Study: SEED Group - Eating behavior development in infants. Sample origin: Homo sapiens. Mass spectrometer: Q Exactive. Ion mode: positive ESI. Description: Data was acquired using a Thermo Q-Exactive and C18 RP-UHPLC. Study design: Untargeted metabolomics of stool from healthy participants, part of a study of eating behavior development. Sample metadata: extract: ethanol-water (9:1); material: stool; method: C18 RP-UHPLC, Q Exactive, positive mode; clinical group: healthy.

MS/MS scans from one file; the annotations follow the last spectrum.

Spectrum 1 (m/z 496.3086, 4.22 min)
70.065:7[C4H8N+] 73.029:4[C3H5O2+] 80.055:2 81.070:3 87.044:3[C4H7O2+] 89.060:11 95.085:3 105.070:2 107.086:2 109.101:2 114.091:5[C6H12NO+] 115.075:3 126.128:4[C8H16N+] 133.086:7 145.101:2 147.117:2 159.117:2 161.132:17[C12H17+] 177.112:2 255.210:13[C19H27+] 273.221:3 353.179:5[C19H29O4S+] 380.331:10 398.342:75[C27H44NO+ (H2O4S lost)] 399.345:9 416.352:41[C27H46NO2+ (SO3 lost)] 417.356:5 496.309:100[C27H46NO5S+ (precursor)]
Spectrum 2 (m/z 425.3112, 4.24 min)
57.034:7[C3H5O+] 59.050:100[C3H7O+] 67.055:2 69.070:2 70.065:2 81.070:6[C6H9+] 85.065:2 89.060:4 93.070:3 95.085:4[C7H11+] 99.081:3 100.076:3 107.086:3 109.101:3 115.075:3 117.091:26[C6H13O2+] 119.085:2 121.101:2 128.071:10 145.101:2 147.117:3 175.133:6[C9H19O3+] 213.148:10[C12H21O3+] 248.138:2 294.144:3 365.154:2 365.199:2 408.290:14
Spectrum 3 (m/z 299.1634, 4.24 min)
81.070:21[C6H9+] 93.070:43[C7H9+] 95.085:64[C7H11+] 97.065:32 121.065:21[C8H9O+] 133.065:20[C9H9O+] 139.075:45[C8H11O2+] 147.080:100[C10H11O+] 159.080:30[C11H11O+] 171.080:77[C12H11O+] 172.943:27 173.096:36[C12H13O+] 185.096:20[C13H13O+] 190.953:23 197.096:39[C14H13O+] 211.112:28[C15H15O+ (C4H8O2 lost)] 213.127:25[C15H17O+ (C4H6O2 lost)] 221.096:28[C16H13O+ (C3H10O2 lost)] 223.112:85[C16H15O+ (C3H8O2 lost)] 225.127:49[C16H17O+ (C3H6O2 lost)] 234.951:20 237.127:19[C17H17O+ (C2H6O2 lost)] 239.143:19[C17H19O+ (C2H4O2 lost)] 253.158:83[C18H21O+ (CH2O2 lost)] 263.142:80[C19H19O+ (2 H2O lost)] 271.169:51 281.153:82[C19H21O2+ (H2O lost)] 299.163:56[C19H23O3+ (precursor)]
Spectrum 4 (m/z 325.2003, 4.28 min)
81.070:10[C6H9+] 93.070:11[C7H9+] 95.085:11[C7H11+] 99.044:10[C5H7O2+] 105.070:9[C8H9+] 107.085:11[C8H11+] 119.085:16[C9H11+] 121.101:16 133.101:17 147.117:11[C11H15+] 161.096:10[C11H13O+] 163.112:12[C11H15O+] 175.112:16[C12H15O+] 179.107:9[C11H15O2+] 181.122:14[C11H17O2+] 193.122:12[C12H17O2+] 211.148:15[C16H19+] 225.164:13[C17H21+] 229.159:13[C16H21O+ (C2H8O4 lost)] 235.148:16[C18H19+ (H10O5 lost)] 243.174:13[C17H23O+ (CH6O4 lost)] 247.169:14[C16H23O2+ (C2H6O3 lost)] 253.158:46[C18H21O+ (H8O4 lost)] 261.184:10[C17H25O2+ (CH2O2 + H2O lost)] 271.169:100[C18H23O2+ (3 H2O lost)] 279.195:29[C17H27O3+ (CH2O2 lost)] 289.179:44[C18H25O3+ (2 H2O lost)] 307.189:93[C18H27O4+ (H2O lost)]
Spectrum 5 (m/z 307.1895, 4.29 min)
81.070:30[C6H9+] 93.070:25[C7H9+] 95.085:23[C7H11+] 97.065:17[C6H9O+] 99.044:18[C5H7O2+] 105.070:24[C8H9+] 107.085:28[C8H11+] 119.085:38[C9H11+] 121.101:43 133.101:45 145.101:21[C11H13+] 147.117:23[C11H15+] 161.096:21[C11H13O+] 163.112:27[C11H15O+] 175.111:28[C12H15O+] 181.122:19[C11H17O2+] 193.122:18[C12H17O2+] 211.148:28[C16H19+ (C2H8O4 lost)] 225.164:26[C17H21+ (CH6O4 lost)] 229.159:23[C16H21O+ (C2H6O3 lost)] 235.148:27[C18H19+ (H8O4 lost)] 243.174:21[C17H23O+ (CH2O2 + H2O lost)] 247.169:19[C16H23O2+ (C2H4O2 lost)] 253.158:63[C18H21O+ (3 H2O lost)] 271.169:100[C18H23O2+ (2 H2O lost)] 279.195:41[C17H27O3+ (CO lost)] 289.179:42[C18H25O3+ (H2O lost)] 307.189:29[C18H27O4+ (precursor)]
Spectrum 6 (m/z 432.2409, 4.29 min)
67.054:5[C5H7+] 71.086:10[C5H11+] 81.070:9[C6H9+] 89.060:13 93.070:8[C7H9+] 95.085:7[C7H11+] 97.011:5[C5H5S+] 99.080:14[C6H11O+] 100.022:10[C4H6NS+] 120.011:11[C3H6NO2S+] 122.027:6[C3H8NO2S+] 132.011:6[C4H6NO2S+] 133.086:6 138.128:6[C9H16N+] 139.112:21[C9H15O+] 146.027:100[C5H8NO2S+] 151.112:6[C10H15O+] 173.117:9[C9H17O3+] 242.121:50[C12H20NO2S+] 254.121:6[C13H20NO2S+] 270.152:7[C14H24NO2S+] 293.211:45[C18H29O3+] 298.146:6[C15H24NO3S+] 300.126:31[C14H22NO4S+] 316.157:12[C15H26NO4S+] 396.220:7[C21H34NO4S+ (2 H2O lost)] 414.231:26[C21H36NO5S+ (H2O lost)] 432.239:29[C21H38NO6S+ (precursor)]
Spectrum 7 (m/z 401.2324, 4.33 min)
81.070:18[C6H9+] 93.070:12[C7H9+] 95.085:23[C7H11+] 107.086:13[C8H11+] 109.101:14[C8H13+] 121.065:39[C8H9O+] 121.101:11 133.101:13 135.080:14[C9H11O+] 145.065:25[C10H9O+] 147.080:80[C10H11O+] 147.117:18[C11H15+] 161.096:14[C11H13O+] 171.080:52[C12H11O+] 173.096:12[C12H13O+] 175.112:12[C12H15O+] 185.096:12[C13H13O+] 187.075:45[C12H11O2+] 201.091:20[C13H13O2+] 209.096:25[C15H13O+] 211.112:18[C15H15O+] 223.112:100[C16H15O+] 225.127:34[C16H17O+] 237.127:22[C17H17O+] 251.143:11[C18H19O+] 329.188:14[C24H25O+ (H8O4 lost)] 347.199:16[C24H27O2+ (3 H2O lost)] 365.211:39[C24H29O3+ (2 H2O lost)]
Spectrum 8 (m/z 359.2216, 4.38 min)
93.070:6[C7H9+] 95.086:6[C7H11+] 105.070:6[C8H9+] 107.085:10[C8H11+] 109.101:6[C8H13+] 119.085:8[C9H11+] 121.065:100[C8H9O+] 121.101:6 122.068:7 131.086:6 133.101:34 135.080:16[C9H11O+] 135.117:5[C10H15+] 145.101:6 147.080:24[C10H11O+] 147.117:10[C11H15+] 159.117:9 161.096:7[C11H13O+] 161.133:16[C12H17+] 171.080:7 173.096:28[C12H13O+] 189.127:8 207.138:25[C13H19O2+] 267.174:27 295.205:10 323.200:7 341.212:7[C22H29O3+ (H2O lost)] 359.224:6[C22H31O4+ (precursor)]
Spectrum 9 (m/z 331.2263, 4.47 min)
67.055:5 81.070:10[C6H9+] 93.070:11[C7H9+] 95.085:10[C7H11+] 105.070:8[C8H9+] 107.085:12[C8H11+] 109.101:8[C8H13+] 119.085:12[C9H11+] 121.065:100[C8H9O+] 121.101:7 123.117:7 133.101:9 135.080:20[C9H11O+] 135.117:90[C10H15+] 147.080:25[C10H11O+] 147.117:47[C11H15+] 149.060:7 149.133:12[C11H17+] 151.112:7[C10H15O+] 159.081:6[C11H11O+] 161.096:7[C11H13O+] 161.132:41[C12H17+] 171.080:5[C12H11O+] 173.096:25[C12H13O+] 187.148:7 269.190:64[C19H25O+ (C2H6O2 lost)] 270.193:5 295.204:15[C21H27O+ (2 H2O lost)]
Spectrum 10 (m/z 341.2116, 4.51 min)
81.070:7[C6H9+] 89.060:7 93.070:9[C7H9+] 95.085:8[C7H11+] 105.070:7[C8H9+] 107.085:23[C8H11+] 109.101:7[C8H13+] 119.086:7[C9H11+] 121.065:88[C8H9O+] 121.101:12 133.101:30 135.080:11[C9H11O+] 135.117:10[C10H15+] 145.101:8[C11H13+] 147.080:100[C10H11O+] 147.117:7[C11H15+] 159.080:9[C11H11O+] 159.117:9[C12H15+] 161.096:13[C11H13O+] 161.132:10[C12H17+] 171.080:14[C12H11O+] 173.096:59[C12H13O+] 187.112:10[C13H15O+] 207.138:14[C13H19O2+] 265.159:8[C19H21O+ (C3H8O2 lost)] 267.174:49[C19H23O+ (C3H6O2 lost)] 295.205:21[C21H27O+ (CH2O2 lost)] 323.201:14[C22H27O2+ (H2O lost)]
Spectrum 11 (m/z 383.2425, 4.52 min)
81.070:22[C6H9+] 85.065:11[C5H9O+] 93.070:19[C7H9+] 95.085:36[C7H11+] 101.060:30[C5H9O2+] 105.070:11[C8H9+] 107.085:20[C8H11+] 109.101:17[C8H13+] 113.096:27[C7H13O+] 119.086:18[C9H11+] 121.101:15 129.055:13[C6H9O3+] 133.101:17 145.101:17[C11H13+] 147.117:40[C11H15+] 159.117:11[C12H15+] 161.133:11[C12H17+] 171.117:15[C13H15+] 189.127:17[C13H17O+] 207.138:21[C13H19O2+] 283.205:28[C20H27O+] 301.216:43[C20H29O2+ (CH6O4 lost)] 311.201:11[C21H27O2+ (H8O4 lost)] 319.227:13[C20H31O3+ (CH2O2 + H2O lost)] 329.211:16[C21H29O3+ (3 H2O lost)] 337.238:16[C20H33O4+ (CH2O2 lost)] 347.222:26[C21H31O4+ (2 H2O lost)] 365.233:100[C21H33O5+ (H2O lost)]
Spectrum 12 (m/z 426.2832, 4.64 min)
59.050:10[C3H7O+] 67.055:9[C5H7+] 81.070:27[C6H9+] 85.065:9[C5H9O+] 93.070:12[C7H9+] 95.085:16[C7H11+] 99.044:8[C5H7O2+] 101.060:100[C5H9O2+] 105.070:10[C8H9+] 107.085:13[C8H11+] 109.065:8[C7H9O+] 109.101:12[C8H13+] 119.085:9[C9H11+] 121.101:12 131.085:9[C10H11+] 133.101:10 135.117:8[C10H15+] 137.060:11[C8H9O2+] 145.101:9[C11H13+] 147.117:9[C11H15+] 149.096:7[C10H13O+] 157.101:8[C12H13+] 159.117:8[C12H15+] 251.179:15 372.255:9 390.265:21[C23H36NO4+ (2 H2O lost)] 408.275:73[C23H38NO5+ (H2O lost)] 409.277:8
Spectrum 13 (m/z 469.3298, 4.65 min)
81.070:74[C6H9+] 89.060:47 93.070:51[C7H9+] 95.085:88[C7H11+] 105.070:52[C8H9+] 107.085:94[C8H11+] 109.101:72[C8H13+] 119.085:89[C9H11+] 121.101:75 123.117:38[C9H15+] 131.085:45[C10H11+] 133.101:70 135.117:43[C10H15+] 145.101:68[C11H13+] 147.117:51[C11H15+] 159.117:65[C12H15+] 161.132:42[C12H17+] 173.132:59[C13H17+] 175.148:45[C13H19+] 185.132:87[C14H17+] 187.148:100[C14H19+] 189.164:45[C14H21+] 199.148:49[C15H19+] 201.163:99[C15H21+] 203.143:48[C14H19O+] 205.159:41[C14H21O+] 213.164:44[C16H21+] 219.174:43[C15H23O+]
Spectrum 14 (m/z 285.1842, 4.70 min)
81.070:2[C6H9+] 93.070:3[C7H9+] 105.070:2[C8H9+] 107.085:5[C8H11+] 109.101:2[C8H13+] 121.065:100[C8H9O+] 122.068:3 133.101:6 135.080:6[C9H11O+] 147.080:4[C10H11O+] 147.117:20[C11H15+] 151.112:20[C10H15O+] 159.117:4[C12H15+] 165.127:3 171.080:2[C12H11O+] 173.096:3[C12H13O+] 267.174:8[C19H23O+ (H2O lost)] 285.184:14[C19H25O2+ (precursor)]
Spectrum 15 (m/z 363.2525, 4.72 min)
67.055:18[C5H7+] 81.070:31[C6H9+] 93.070:26[C7H9+] 95.085:28[C7H11+] 105.070:15[C8H9+] 107.085:36[C8H11+] 109.101:25[C8H13+] 119.086:26[C9H11+] 121.101:20 123.117:16[C9H15+] 133.101:18 135.117:16[C10H15+] 145.101:17[C11H13+] 147.117:45[C11H15+] 149.133:33 159.117:16[C12H15+] 161.133:17[C12H17+] 165.127:31 168.044:16 173.132:25[C13H17+] 225.148:29 253.195:30 281.226:63[C21H29+ (CH6O4 lost)] 299.236:100[C21H31O+ (CH2O2 + H2O lost)] 317.247:66[C21H33O2+ (CH2O2 lost)] 327.231:100[C22H31O2+ (2 H2O lost)] 345.242:69[C22H33O3+ (H2O lost)] 363.253:37[C22H35O4+ (precursor)]
Spectrum 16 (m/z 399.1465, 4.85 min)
58.066:6[C3H8N+] 67.054:5[C5H7+] 70.065:23[C4H8N+] 81.070:10[C6H9+] 93.070:4[C7H9+] 95.085:8[C7H11+] 99.080:4[C6H11O+] 107.085:4[C8H11+] 109.101:4[C8H13+] 121.101:5 133.101:4 135.117:3[C10H15+] 155.107:3[C9H15O2+] 159.117:3[C12H15+] 171.138:8[C10H19O2+] 232.118:6 275.130:12[C16H20ClN2+] 283.075:19[C17H14ClNO+•] 297.090:6 298.098:7[C18H17ClNO+] 310.098:9[C19H17ClNO+ (C3H7NO2 lost)] 316.263:4 334.273:4 353.105:72[C20H18ClN2O2+ (C2H6O lost)] 354.108:6 363.301:20 381.313:6 399.147:100[C22H24ClN2O3+ (precursor)]
Spectrum 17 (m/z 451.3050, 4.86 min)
67.055:46[C5H7+] 69.070:27[C5H9+] 79.054:51[C6H7+] 81.070:100[C6H9+] 85.065:40[C5H9O+] 91.054:32[C7H7+] 93.070:89[C7H9+] 95.085:77[C7H11+] 99.080:31[C6H11O+] 105.070:51[C8H9+] 107.085:53[C8H11+] 109.101:80[C8H13+] 119.085:59[C9H11+] 121.101:59 131.086:28[C10H11+] 133.101:78 135.117:50[C10H15+] 145.101:30[C11H13+] 147.117:40[C11H15+] 149.132:46[C11H17+] 159.117:29[C12H15+] 161.132:30[C12H17+] 169.122:27[C10H17O2+] 175.148:44[C13H19+] 177.127:25[C12H17O+] 185.132:31[C14H17+] 221.154:28[C14H21O2+] 383.166:25
Spectrum 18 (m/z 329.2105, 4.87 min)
81.070:8[C6H9+] 93.070:11[C7H9+] 95.085:8[C7H11+] 107.086:12[C8H11+] 109.101:6[C8H13+] 119.085:5[C9H11+] 121.065:100[C8H9O+] 121.101:6 133.101:10 135.080:21[C9H11O+] 135.117:29[C10H15+] 147.080:33[C10H11O+] 147.117:10[C11H15+] 149.132:18[C11H17+] 151.112:9[C10H15O+] 159.080:6[C11H11O+] 159.117:6 161.096:7[C11H13O+] 161.133:7[C12H17+] 171.080:7[C12H11O+] 173.096:35[C12H13O+] 177.127:15[C12H17O+] 191.143:8[C13H19O+] 239.143:11 269.190:8[C19H25O+ (C2H4O2 lost)] 293.188:14[C21H25O+ (2 H2O lost)] 311.200:18[C21H27O2+ (H2O lost)] 329.211:8[C21H29O3+ (precursor)]
Spectrum 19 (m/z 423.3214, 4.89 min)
67.055:22[C5H7+] 69.070:10[C5H9+] 72.081:16[C4H10N+] 81.070:27[C6H9+] 91.054:10[C7H7+] 93.070:12[C7H9+] 95.085:21[C7H11+] 98.060:10[C5H8NO+] 109.101:11[C8H13+] 114.091:100[C6H12NO+] 115.087:42[C5H11N2O+] 117.070:9[C9H9+] 121.101:11 131.086:17[C10H11+] 131.118:83[C6H15N2O+] 145.101:12[C11H13+] 147.080:12[C10H11O+] 157.097:46[C7H13N2O2+] 159.117:11[C12H15+] 173.096:11[C12H13O+] 187.112:14[C13H15O+] 229.195:25[C17H25+] 247.205:10[C17H27O+] 257.190:72 387.300:33[C24H39N2O2+ (2 H2O lost)] 405.311:93[C24H41N2O3+ (H2O lost)] 406.315:10 423.321:10[C24H43N2O4+ (precursor)]
Spectrum 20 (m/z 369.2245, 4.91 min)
55.055:2[C4H7+] 67.055:3[C5H7+] 69.070:2[C5H9+] 79.054:2[C6H7+] 81.070:6[C6H9+] 91.054:2[C7H7+] 93.070:4[C7H9+] 95.085:7[C7H11+] 105.070:3[C8H9+] 107.085:4[C8H11+] 109.101:3[C8H13+] 119.086:3[C9H11+] 121.065:12[C8H9O+] 121.101:4 133.101:3 135.080:2[C9H11O+] 135.117:4[C10H15+] 147.080:14[C10H11O+] 147.117:4[C11H15+] 149.132:4[C11H17+] 159.080:2[C11H11O+] 161.096:2[C11H13O+] 161.132:2[C12H17+] 173.096:9[C12H13O+] 228.058:2 235.169:3[C15H23O2+] 309.167:5 369.226:100[C20H33O6+ (precursor)]
Spectrum 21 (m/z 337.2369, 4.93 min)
67.054:29[C5H7+] 69.070:39[C5H9+] 81.070:74[C6H9+] 93.070:61[C7H9+] 95.085:100[C7H11+] 97.101:38[C7H13+] 105.070:35[C8H9+] 107.085:92[C8H11+] 109.101:57[C8H13+] 119.085:45[C9H11+] 121.101:71 133.101:51 135.117:53[C10H15+] 145.101:28[C11H13+] 147.117:35[C11H15+] 149.132:36[C11H17+] 159.117:37[C12H15+] 161.132:31[C12H17+] 163.112:66[C11H15O+] 177.127:32[C12H17O+] 189.127:29[C13H17O+] 203.143:28[C14H19O+] 221.154:28[C14H21O2+] 277.141:59 283.205:38[C20H27O+ (3 H2O lost)] 301.215:92[C20H29O2+ (2 H2O lost)] 319.226:35[C20H31O3+ (H2O lost)] 337.235:53[C20H33O4+ (precursor)]
Spectrum 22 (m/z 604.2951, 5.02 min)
67.055:10[C5H7+] 79.054:11[C6H7+] 81.070:11[C6H9+] 87.044:10[C4H7O2+] 89.060:33[C4H9O2+] 91.054:9[C7H7+] 93.070:11[C7H9+] 95.049:35[C6H7O+] 105.070:17[C8H9+] 117.070:15[C9H9+] 119.086:9[C9H11+] 121.065:10[C8H9O+] 129.070:12[C10H9+] 131.085:10[C10H11+] 133.086:16 141.070:12[C11H9+] 143.086:38[C11H11+] 147.080:12[C10H11O+] 157.101:14[C12H13+] 167.085:10[C13H11+] 169.101:35[C13H13+] 183.117:12[C14H15+] 185.132:18[C14H17+] 209.133:16[C16H17+] 227.143:100[C16H19O+] 287.163:36[C18H23O3+] 347.185:25[C20H27O5+] 407.207:12[C22H31O7+]

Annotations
1 (496.3086): Likely formula C27H45NO5S ([M+H]+, ion C27H46NO5S+).
Chance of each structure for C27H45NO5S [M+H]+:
  CC1CCC2(NC1)OC1CC3C4CCC5CC(OS(=O)(=O)O)CCC5(C)C4CCC3(C)C1C2C (in silico) 19%
  something else 81%
2 (425.3112): Likely formula C21H44O8 ([M+H]+, ion C21H45O8+).
Chance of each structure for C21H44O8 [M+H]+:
  PPG (7), CC(O)COC(C)COC(C)COC(C)COC(C)COC(C)COC(C)CO 24%
  something else 76%
3 (299.1634): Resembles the [M+H-2H2O]+ spectrum of prednisolone (CC12C=CC(=O)C=C1CCC1C2C(O)CC2(C)C1CCC2(O)C(=O)CO, m/z 325.1798); the precursor differs by -C2H2. That gives C19H23O3+. The link is tentative.
4 (325.2003): Likely formula C18H28O5 ([M+H]+, ion C18H29O5+).
5 (307.1895): The ion is C18H27O4+. Co-elutes with 4, which gives this ion as a fragment: possibly formed in the source.
6 (432.2409): Likely formula C21H37NO6S ([M+H]+, ion C21H38NO6S+).
7 (401.2324): Likely formula C24H32O5 ([M+H]+, ion C24H33O5+). Likely class: Steroids and steroid derivatives.
Chance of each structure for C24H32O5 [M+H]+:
  CC(CCC(=O)O)C1CCC2C3C(=O)CC4=CC(=O)C=CC4(C)C3CC(O)C12C (in silico) 11%
  something else 89%
8 (359.2216): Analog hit: Methandrostenolone | CC12C=CC(=O)C=C1CCC1C2CCC2(C)C1CCC2(C)O | [M+H]+ | delta +58.0055 | +C2H2O2. So [M+H]+ of C22H30O4. The formula is firmer than the structure.
9 (331.2263): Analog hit: Boldenone | CC12C=CC(=O)C=C1CCC1C2CCC2(C)C(O)CCC12 | [M+H]+ | delta +44.0262 | +C2H4O. That gives C21H30O3 ([M+H]+). The formula is firmer than the structure.
10 (341.2116): The ion is C22H29O3+. Likely class: Steroids and steroid derivatives.
11 (383.2425): The ion is C21H35O6+.
12 (426.2832): Likely formula C23H39NO6 ([M+H]+, ion C23H40NO6+).
13 (469.3298): Likely formula C30H44O4 ([M+H]+, ion C30H45O4+).
Chance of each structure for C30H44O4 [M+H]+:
  CC1(C(=O)O)CCC2(C)CCC3(C)C(=C2C1)CC(=O)C1C2(C)CCC(=O)C(C)(C)C2CCC13C 8%
  CC1(C)CCC23CCC4(C)C(CCC5C6(C)CC(=O)C(=O)C(C)(C)C6CCC54C)C2C1OC3=O 3%
  something else 89%
14 (285.1842): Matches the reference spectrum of Androsta-1,4-Dien-3,17-Dione. Formula C19H24O2, ion [M+H]+, structure CC12C=CC(=O)C=C1CCC1C2CCC2(C)C(=O)CCC12.
15 (363.2525): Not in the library, but it fragments like Hecogenin (CC1CCC2(OC1)OC1CC3C4CCC5CC(O)CCC5(C)C4CC(=O)C3(C)C1C2C) offset by -68.0626 = -C5H8. Formula C22H34O4, [M+H]+. The scaffold is a hypothesis.
16 (399.1465): Likely formula C22H23ClN2O3 ([M+H]+, ion C22H24ClN2O3+). Likely class: Benzazepines.
17 (451.3050): The ion is C26H43O6+.
18 (329.2105): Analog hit: Boldenone | CC12C=CC(=O)C=C1CCC1C2CCC2(C)C(O)CCC12 | [M+H]+ | delta +42.0106 | +C2H2O. Ion C21H29O3+, neutral C21H28O3. The link is tentative.
19 (423.3214): Likely formula C24H42N2O4 ([M+H]+, ion C24H43N2O4+).
20 (369.2245): Formula only (level 4): C20H32O6, [M+H]+.
21 (337.2369): The ion is C20H33O4+.
22 (604.2951): Likely formula C28H42O13 ([M+NH4]+, ion C28H46NO13+).
